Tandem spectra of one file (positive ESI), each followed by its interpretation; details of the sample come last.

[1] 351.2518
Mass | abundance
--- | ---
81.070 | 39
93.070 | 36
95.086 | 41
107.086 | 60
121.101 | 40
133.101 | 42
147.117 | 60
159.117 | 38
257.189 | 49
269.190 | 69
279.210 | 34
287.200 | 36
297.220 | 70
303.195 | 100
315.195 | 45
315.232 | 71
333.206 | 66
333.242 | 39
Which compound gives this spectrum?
Fragments: 315.232 C21H31O2+, 303.195 C19H27O3+, 297.220 C21H29O+, 269.190 C19H25O+, 147.117 C11H15+, 107.086 C8H11+. Ion formula probably C21H35O4+. Confidence 0.57. Retention time: 4.0 min.
Candidates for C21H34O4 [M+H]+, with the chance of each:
  3alpha,20alpha,21-Trihydroxy-5beta-pregnane-11-one, CC12CC(=O)C3C(CCC4CC(O)CCC43C)C1CCC2C(O)CO, p=0.13
  Pregnanetriolone, CC(O)C1(O)CCC2C3CCC4CC(O)CCC4(C)C3C(=O)CC21C, p=0.06
  something else, p=0.81

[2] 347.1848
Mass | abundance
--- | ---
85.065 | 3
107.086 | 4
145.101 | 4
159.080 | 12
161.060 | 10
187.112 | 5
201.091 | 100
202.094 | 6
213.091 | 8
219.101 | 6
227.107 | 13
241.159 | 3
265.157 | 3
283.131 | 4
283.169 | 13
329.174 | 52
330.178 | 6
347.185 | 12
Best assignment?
Assigned ions: 329.174 C20H25O4+, 283.169 C19H23O2+, 227.107 C15H15O2+, 201.091 C13H13O2+. The ion is C20H27O5+. Likely class: Prenol lipids. Confidence 1.00. Retention time: 4.0 min.

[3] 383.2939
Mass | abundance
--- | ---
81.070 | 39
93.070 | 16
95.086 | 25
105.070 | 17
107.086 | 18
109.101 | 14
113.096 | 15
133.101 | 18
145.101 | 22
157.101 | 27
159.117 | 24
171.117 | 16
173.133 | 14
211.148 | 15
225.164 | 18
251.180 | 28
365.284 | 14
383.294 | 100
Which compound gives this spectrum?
Fragments: 251.180 C19H23+, 159.117 C12H15+, 157.101 C12H13+, 145.101 C11H13+, 95.086 C7H11+, 81.070 C6H9+. The ion is C26H39O2+. Likely class: Steroids and steroid derivatives. Confidence 1.00. Retention time: 3.9 min.

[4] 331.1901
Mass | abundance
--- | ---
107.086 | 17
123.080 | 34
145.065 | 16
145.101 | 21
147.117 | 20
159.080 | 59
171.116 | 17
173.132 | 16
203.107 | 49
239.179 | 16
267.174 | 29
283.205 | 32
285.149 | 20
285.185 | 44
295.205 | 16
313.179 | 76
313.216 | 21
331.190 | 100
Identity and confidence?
Fragment formulas: 313.179 C20H25O3+, 203.107 C13H15O2+, 159.080 C11H11O+. The ion is C20H27O4+. Confidence 0.99. Retention time: 4.2 min.

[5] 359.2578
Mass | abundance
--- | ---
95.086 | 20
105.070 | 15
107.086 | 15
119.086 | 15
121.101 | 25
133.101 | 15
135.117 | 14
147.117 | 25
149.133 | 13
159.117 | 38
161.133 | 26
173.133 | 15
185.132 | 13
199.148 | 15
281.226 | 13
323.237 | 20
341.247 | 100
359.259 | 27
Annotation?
Main product ions: 341.247 C23H33O2+, 161.133 C12H17+, 159.117 C12H15+, 147.117 C11H15+, 121.101 C9H13+, 95.086 C7H11+. Level 3: related to the [M+H-2H2O]+ ion of Muricholic acid, CC(CCC(=O)O)C1CCC2C3C(O)C(O)C4CC(O)CCC4(C)C3CCC12C, with -CH2 (-14.0157 Da). Ion formula C23H35O3+. The link is tentative. Retention time: 4.1 min.

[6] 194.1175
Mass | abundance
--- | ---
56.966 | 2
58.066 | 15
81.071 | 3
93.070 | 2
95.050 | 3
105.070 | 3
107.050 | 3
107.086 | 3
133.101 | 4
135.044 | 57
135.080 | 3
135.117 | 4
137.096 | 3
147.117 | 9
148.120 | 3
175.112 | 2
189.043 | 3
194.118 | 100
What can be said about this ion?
Peaks explained: 135.117 C10H15+, 135.044 C8H7O2+, 133.101 C10H13+, 58.066 C3H8N+. The ion is C11H16NO2+. Confidence 1.00. Retention time: 3.9 min.
Candidates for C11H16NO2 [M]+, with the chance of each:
  (4-carboxyphenyl)methyl-trimethylazanium, C[N+](C)(C)Cc1ccc(C(=O)O)cc1, p=0.30
  something else, p=0.70

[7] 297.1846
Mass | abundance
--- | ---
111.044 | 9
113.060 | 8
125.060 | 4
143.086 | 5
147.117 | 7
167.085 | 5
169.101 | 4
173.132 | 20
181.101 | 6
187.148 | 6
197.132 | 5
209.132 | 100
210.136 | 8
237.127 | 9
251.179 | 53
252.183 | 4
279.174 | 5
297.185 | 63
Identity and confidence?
Assigned ions: 251.179 C19H23+, 237.127 C17H17O+, 209.132 C16H17+, 173.132 C13H17+, 113.060 C6H9O2+, 111.044 C6H7O2+. Ion C20H25O2+, likely [M+H]+ of C20H24O2; structure open. Confidence 0.95. Retention time: 4.1 min.
Candidates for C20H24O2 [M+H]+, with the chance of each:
  CC(C)c1ccc2c(c1)CCC1C3=C(CCC21C)C(=O)OC3, p=0.44
  something else, p=0.56

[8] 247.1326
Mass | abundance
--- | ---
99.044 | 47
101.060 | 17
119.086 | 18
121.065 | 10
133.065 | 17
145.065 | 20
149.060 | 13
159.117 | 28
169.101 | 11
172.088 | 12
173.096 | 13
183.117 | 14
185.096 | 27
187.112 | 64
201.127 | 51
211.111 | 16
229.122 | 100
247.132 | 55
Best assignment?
Fragments: 229.122 C15H17O2+, 201.127 C14H17O+, 187.112 C13H15O+. The ion is C15H19O3+. Confidence 1.00. Retention time: 4.0 min.

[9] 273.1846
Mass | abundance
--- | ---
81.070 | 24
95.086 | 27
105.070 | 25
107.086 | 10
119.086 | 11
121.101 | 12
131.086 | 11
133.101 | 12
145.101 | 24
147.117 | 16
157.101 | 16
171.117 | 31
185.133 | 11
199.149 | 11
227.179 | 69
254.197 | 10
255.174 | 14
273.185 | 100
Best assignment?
The ion is C18H25O2+. Confidence 1.00. Retention time: 4.0 min.

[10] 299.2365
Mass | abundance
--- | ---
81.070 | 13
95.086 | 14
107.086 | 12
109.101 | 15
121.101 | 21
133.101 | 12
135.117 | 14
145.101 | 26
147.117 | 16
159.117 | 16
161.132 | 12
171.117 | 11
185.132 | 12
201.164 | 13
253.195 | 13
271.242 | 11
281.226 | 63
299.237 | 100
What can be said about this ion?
Main product ions: 281.226 C21H29+, 145.101 C11H13+. The ion is C21H31O+. Likely class: Steroids and steroid derivatives. Confidence 1.00. Retention time: 4.0 min.

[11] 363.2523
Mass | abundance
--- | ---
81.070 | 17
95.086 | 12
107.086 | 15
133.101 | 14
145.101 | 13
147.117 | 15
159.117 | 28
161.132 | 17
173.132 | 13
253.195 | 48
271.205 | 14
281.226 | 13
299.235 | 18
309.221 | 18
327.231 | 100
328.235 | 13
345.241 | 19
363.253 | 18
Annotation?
Assigned ions: 327.231 C22H31O2+, 309.221 C22H29O+, 159.117 C12H15+, 81.070 C6H9+. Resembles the [M+H-H2O]+ spectrum of cholic acid (CC(CCC(=O)O)C1CCC2C3C(O)CC4CC(O)CCC4(C)C3CC(O)C12C, m/z 391.2843); the precursor differs by -C2H4. That gives C22H35O4+. The link is tentative. Retention time: 4.0 min.

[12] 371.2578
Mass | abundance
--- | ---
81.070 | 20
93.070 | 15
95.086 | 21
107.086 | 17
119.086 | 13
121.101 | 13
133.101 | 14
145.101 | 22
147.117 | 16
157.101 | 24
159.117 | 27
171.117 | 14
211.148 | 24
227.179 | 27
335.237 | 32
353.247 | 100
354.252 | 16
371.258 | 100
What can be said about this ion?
Fragments: 353.247 C24H33O2+, 335.237 C24H31O+, 227.179 C17H23+, 159.117 C12H15+. The ion is C24H35O3+. Likely class: Steroids and steroid derivatives. Confidence 1.00. Retention time: 4.2 min.

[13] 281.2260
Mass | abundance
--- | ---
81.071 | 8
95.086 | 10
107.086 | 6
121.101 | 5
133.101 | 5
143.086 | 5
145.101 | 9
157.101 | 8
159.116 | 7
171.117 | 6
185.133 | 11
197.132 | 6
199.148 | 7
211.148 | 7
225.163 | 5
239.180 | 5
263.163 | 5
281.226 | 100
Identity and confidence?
Fragments: 185.133 C14H17+, 145.101 C11H13+, 95.086 C7H11+. The ion is C21H29+. Confidence 1.00. Retention time: 4.0 min.

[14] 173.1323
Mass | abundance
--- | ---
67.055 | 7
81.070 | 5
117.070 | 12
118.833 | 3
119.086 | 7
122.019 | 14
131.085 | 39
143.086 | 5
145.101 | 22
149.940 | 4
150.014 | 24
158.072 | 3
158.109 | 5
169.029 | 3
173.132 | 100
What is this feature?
Fragment formulas: 145.101 C11H13+, 131.085 C10H11+, 119.086 C9H11+, 117.070 C9H9+, 81.070 C6H9+, 67.055 C5H7+. The ion is C13H17+. Confidence 1.00. Retention time: 4.1 min.
Candidates, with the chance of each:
  4,6,7-trimethyl-1,2,3,4-tetrahydronaphthalen-1-ol, Cc1cc2c(cc1C)C(O)CCC2C as [M+H-H2O]+, p=0.10
  2,2,4,7-tetramethyl-1,3-dihydroinden-1-ol, Cc1ccc(C)c2c1CC(C)(C)C2O as [M+H-H2O]+, p=0.04
  1,1,6-Trimethyl-1,2-dihydronaphthalene, Cc1ccc2c(c1)C=CCC2(C)C as [M+H]+, p=0.03
  something else, p=0.83

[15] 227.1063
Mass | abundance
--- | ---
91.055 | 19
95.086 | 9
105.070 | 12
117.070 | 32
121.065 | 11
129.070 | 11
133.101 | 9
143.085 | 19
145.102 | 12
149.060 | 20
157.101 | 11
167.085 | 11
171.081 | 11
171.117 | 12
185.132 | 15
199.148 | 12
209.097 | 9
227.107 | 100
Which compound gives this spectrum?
Fragment formulas: 171.117 C13H15+, 149.060 C9H9O2+, 143.085 C11H11+, 117.070 C9H9+, 105.070 C8H9+, 91.055 C7H7+. The ion is C15H15O2+. Confidence 0.98. Retention time: 4.1 min.

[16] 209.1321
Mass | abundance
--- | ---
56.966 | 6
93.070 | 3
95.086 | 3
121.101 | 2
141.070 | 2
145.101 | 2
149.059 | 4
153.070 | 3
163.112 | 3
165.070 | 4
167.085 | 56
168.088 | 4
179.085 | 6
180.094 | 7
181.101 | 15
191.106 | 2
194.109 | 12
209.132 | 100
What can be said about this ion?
Main product ions: 181.101 C14H13+, 167.085 C13H11+. The ion is C16H17+. Confidence 0.99. Retention time: 4.1 min.

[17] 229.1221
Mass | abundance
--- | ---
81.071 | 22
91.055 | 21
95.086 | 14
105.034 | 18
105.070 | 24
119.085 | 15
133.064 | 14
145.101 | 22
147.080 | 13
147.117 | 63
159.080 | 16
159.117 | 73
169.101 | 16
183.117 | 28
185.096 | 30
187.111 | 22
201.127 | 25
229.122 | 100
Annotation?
Peaks explained: 159.117 C12H15+, 147.117 C11H15+. Precursor ion composition C15H17O2+; no structure assigned. Retention time: 4.0 min.

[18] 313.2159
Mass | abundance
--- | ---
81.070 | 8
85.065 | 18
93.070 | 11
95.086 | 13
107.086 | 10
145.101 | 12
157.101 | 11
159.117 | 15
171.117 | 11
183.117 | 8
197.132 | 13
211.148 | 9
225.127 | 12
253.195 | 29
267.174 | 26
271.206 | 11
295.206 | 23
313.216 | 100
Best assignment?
Assigned ions: 295.206 C21H27O+, 267.174 C19H23O+, 253.195 C19H25+, 197.132 C15H17+, 159.117 C12H15+, 85.065 C5H9O+. The ion is C21H29O2+. Confidence 1.00. Retention time: 4.1 min.

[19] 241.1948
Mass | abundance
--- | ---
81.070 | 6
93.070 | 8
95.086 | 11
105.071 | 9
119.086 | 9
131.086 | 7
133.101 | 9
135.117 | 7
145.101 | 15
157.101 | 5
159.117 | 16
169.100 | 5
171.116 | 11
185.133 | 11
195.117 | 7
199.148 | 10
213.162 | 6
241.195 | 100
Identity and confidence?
Fragments: 199.148 C15H19+, 185.133 C14H17+, 171.116 C13H15+, 159.117 C12H15+, 145.101 C11H13+, 95.086 C7H11+. The ion is C18H25+. Confidence 0.99. Retention time: 4.0 min.

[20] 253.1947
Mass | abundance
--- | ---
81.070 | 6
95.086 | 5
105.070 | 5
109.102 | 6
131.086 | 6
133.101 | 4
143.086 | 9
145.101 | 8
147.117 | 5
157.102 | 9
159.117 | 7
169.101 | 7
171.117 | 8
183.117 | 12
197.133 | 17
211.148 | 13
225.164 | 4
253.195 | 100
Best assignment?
Fragment formulas: 211.148 C16H19+, 197.133 C15H17+, 183.117 C14H15+, 143.086 C11H11+. The ion is C19H25+. Confidence 1.00. Retention time: 4.0 min.

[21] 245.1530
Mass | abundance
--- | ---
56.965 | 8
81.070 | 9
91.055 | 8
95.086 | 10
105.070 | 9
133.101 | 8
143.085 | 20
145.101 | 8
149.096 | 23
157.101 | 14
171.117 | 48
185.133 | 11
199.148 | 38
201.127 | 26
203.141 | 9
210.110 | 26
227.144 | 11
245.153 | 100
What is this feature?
Peaks explained: 201.127 C14H17O+, 199.148 C15H19+, 171.117 C13H15+. The ion is C16H21O2+. Confidence 1.00. Retention time: 4.0 min.

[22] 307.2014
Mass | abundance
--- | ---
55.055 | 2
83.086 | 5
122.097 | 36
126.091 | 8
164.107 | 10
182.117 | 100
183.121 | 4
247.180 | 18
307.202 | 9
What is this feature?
Fragment formulas: 247.180 C15H23N2O+, 182.117 C10H16NO2+, 164.107 C10H14NO+, 126.091 C7H12NO+, 122.097 C8H12N+, 83.086 C6H11+. Ion formula probably C17H27N2O3+. Confidence 0.51. Retention time: 4.1 min.

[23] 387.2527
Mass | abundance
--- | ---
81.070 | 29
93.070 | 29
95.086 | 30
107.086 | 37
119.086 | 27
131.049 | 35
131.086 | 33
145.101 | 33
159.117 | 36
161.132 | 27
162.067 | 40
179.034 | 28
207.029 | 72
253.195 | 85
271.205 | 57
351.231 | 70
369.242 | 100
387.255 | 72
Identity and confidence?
The ion is C24H35O4+. Likely class: Steroids and steroid derivatives. Confidence 0.99. Retention time: 4.0 min.
Candidates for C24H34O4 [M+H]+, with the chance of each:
  CC12CCC(O)CC1CCC1C2CCC2(C)C3CCC12OC=C3C=CC(=O)O, p=0.06
  Bufalin, CC12CCC(O)CC1CCC1C2CCC2(C)C(c3ccc(=O)oc3)CCC12O, p=0.04
  something else, p=0.90

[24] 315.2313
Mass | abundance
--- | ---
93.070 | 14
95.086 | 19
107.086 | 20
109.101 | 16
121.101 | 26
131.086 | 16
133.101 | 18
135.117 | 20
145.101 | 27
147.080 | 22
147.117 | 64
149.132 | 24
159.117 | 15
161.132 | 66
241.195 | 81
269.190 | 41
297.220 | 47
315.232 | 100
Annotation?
Assigned ions: 241.195 C18H25+, 161.132 C12H17+. The ion is C21H31O2+. Confidence 1.00. Retention time: 4.0 min.

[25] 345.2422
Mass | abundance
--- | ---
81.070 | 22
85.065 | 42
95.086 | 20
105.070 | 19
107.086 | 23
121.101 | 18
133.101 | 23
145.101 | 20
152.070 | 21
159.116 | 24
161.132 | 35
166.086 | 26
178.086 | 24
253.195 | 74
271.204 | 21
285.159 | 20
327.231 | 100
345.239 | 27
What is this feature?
Main product ions: 327.231 C22H31O2+, 253.195 C19H25+, 161.132 C12H17+, 85.065 C5H9O+. The ion is C22H33O3+. Likely class: Steroids and steroid derivatives. Confidence 1.00. Retention time: 3.9 min.

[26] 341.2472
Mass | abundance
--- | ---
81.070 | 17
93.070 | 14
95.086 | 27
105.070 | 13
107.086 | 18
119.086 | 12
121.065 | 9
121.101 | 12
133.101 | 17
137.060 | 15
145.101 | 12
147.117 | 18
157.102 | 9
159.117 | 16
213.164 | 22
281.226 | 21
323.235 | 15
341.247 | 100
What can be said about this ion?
Fragments: 213.164 C16H21+, 95.086 C7H11+. The ion is C23H33O2+. Confidence 0.99. Retention time: 3.9 min.
Candidates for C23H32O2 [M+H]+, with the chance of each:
  C#CC1(C(C)=O)CCC2C3CC=C4CC(O)CCC4(C)C3CCC21C, p=0.30
  CC12CCC(O)CC1=CCC1C2CCC2(C)C(c3ccoc3)CCC12, p=0.03
  something else, p=0.67

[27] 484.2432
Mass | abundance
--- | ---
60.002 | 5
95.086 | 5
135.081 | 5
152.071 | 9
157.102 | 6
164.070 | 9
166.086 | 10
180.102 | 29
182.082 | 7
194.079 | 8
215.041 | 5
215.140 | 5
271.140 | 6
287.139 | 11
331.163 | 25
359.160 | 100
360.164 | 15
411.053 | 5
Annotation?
Fragments: 359.160 C19H23N2O5+, 287.139 C16H19N2O3+, 180.102 C10H14NO2+. Ion C26H34N3O6+, likely [M+H]+ of C26H33N3O6; structure open. Likely class: Tetrapyrroles and derivatives. Confidence 0.91. Retention time: 4.2 min.

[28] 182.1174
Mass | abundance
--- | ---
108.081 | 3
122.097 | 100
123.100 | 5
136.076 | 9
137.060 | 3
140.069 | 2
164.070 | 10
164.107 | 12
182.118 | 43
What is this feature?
Fragment formulas: 164.107 C10H14NO+, 136.076 C8H10NO+, 122.097 C8H12N+. The ion is C10H16NO2+. Confidence 1.00. Retention time: 4.1 min.

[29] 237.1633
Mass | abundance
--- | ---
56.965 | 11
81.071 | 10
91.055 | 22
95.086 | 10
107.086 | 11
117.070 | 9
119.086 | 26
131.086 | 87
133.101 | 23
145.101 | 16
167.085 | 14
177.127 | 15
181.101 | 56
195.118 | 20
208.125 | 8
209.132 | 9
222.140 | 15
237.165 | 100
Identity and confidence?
Fragment formulas: 195.118 C15H15+, 181.101 C14H13+, 133.101 C10H13+, 131.086 C10H11+, 119.086 C9H11+, 91.055 C7H7+. The ion is C18H21+. Confidence 0.97. Retention time: 4.0 min.

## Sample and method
Sample origin: Rattus norvegicus
MS platform: Q Exactive
Study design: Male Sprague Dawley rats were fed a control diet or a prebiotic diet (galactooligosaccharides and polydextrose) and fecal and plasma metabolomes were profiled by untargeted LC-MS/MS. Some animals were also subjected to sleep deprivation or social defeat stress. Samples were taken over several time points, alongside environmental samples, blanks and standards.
This injection: treatment: prebiotic diet (GOS and polydextrose); strain: Sprague Dawley; time: time point 2; extract: methanol-water methanol-water (1:1); latitude and longitude as deposited: 42.06 N, 87.67 W; method: C18 reverse phase, positive mode, Q Exactive; material: feces
Project: ONR Primary - Stool and Plasma
Keywords: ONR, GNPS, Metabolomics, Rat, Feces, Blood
